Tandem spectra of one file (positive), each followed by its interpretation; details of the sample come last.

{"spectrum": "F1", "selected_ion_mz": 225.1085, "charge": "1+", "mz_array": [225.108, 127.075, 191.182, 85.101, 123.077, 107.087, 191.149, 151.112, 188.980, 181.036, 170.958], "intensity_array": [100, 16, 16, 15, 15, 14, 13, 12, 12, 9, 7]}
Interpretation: The ion is C10H18NaO4+. Another ion of the same compound would help confirm this. (p = 0.95). Eluted at 232 s.

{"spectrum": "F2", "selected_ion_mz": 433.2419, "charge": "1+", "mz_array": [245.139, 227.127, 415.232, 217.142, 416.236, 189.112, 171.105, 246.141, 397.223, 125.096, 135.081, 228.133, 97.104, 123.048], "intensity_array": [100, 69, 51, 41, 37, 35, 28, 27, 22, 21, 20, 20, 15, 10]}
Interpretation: Tentative composition C21H37O9+. Eluted at 257 s.

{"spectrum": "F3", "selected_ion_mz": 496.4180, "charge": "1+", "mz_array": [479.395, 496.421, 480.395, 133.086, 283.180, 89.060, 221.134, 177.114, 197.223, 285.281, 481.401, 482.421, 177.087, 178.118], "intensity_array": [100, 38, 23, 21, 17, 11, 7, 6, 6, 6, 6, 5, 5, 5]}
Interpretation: The ion is C26H58NO7+. Likely class: Organooxygen compounds. (p = 0.97). Eluted at 440 s.

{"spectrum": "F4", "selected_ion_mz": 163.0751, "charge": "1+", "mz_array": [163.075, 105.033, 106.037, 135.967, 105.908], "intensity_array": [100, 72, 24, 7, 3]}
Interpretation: The ion is C10H11O2+. Possibly formed in the source. (p = 0.93). Eluted at 363 s.

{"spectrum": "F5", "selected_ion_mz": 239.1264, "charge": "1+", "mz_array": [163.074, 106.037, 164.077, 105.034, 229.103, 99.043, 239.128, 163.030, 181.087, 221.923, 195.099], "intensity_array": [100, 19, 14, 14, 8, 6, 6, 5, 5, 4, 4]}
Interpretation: C13H19O4+; most likely C13H18O4 as [M+H]+. No structure assigned. Likely class: Benzene and substituted derivatives. (p = 0.97). Eluted at 243 s.
Candidates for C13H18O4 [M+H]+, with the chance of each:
- 1-(2-hydroxypropoxy)propan-2-yl benzoate, CC(O)COCC(C)OC(=O)c1ccccc1 (30%)
- 3-(3-hydroxypropoxy)propyl benzoate, O=C(OCCCOCCCO)c1ccccc1 (12%)
- 2-(2-hydroxypropoxy)propyl benzoate, CC(O)COC(C)COC(=O)c1ccccc1 (6%)
- 1-(1-hydroxypropan-2-yloxy)propan-2-yl benzoate, CC(CO)OCC(C)OC(=O)c1ccccc1 (6%)
- 2-(1-hydroxypropan-2-yloxy)propyl benzoate, CC(CO)OC(C)COC(=O)c1ccccc1 (3%)
- none of these (43%)

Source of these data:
Source: Homo sapiens
Mass spectrometer: maXis
Preparation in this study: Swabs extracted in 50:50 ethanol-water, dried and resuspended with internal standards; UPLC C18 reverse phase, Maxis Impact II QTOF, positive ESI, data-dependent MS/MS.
Material: skin swab, armpit
Method: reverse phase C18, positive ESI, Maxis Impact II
Time: Week 3
Clinical group: healthy
Project: Lululemon clothes study
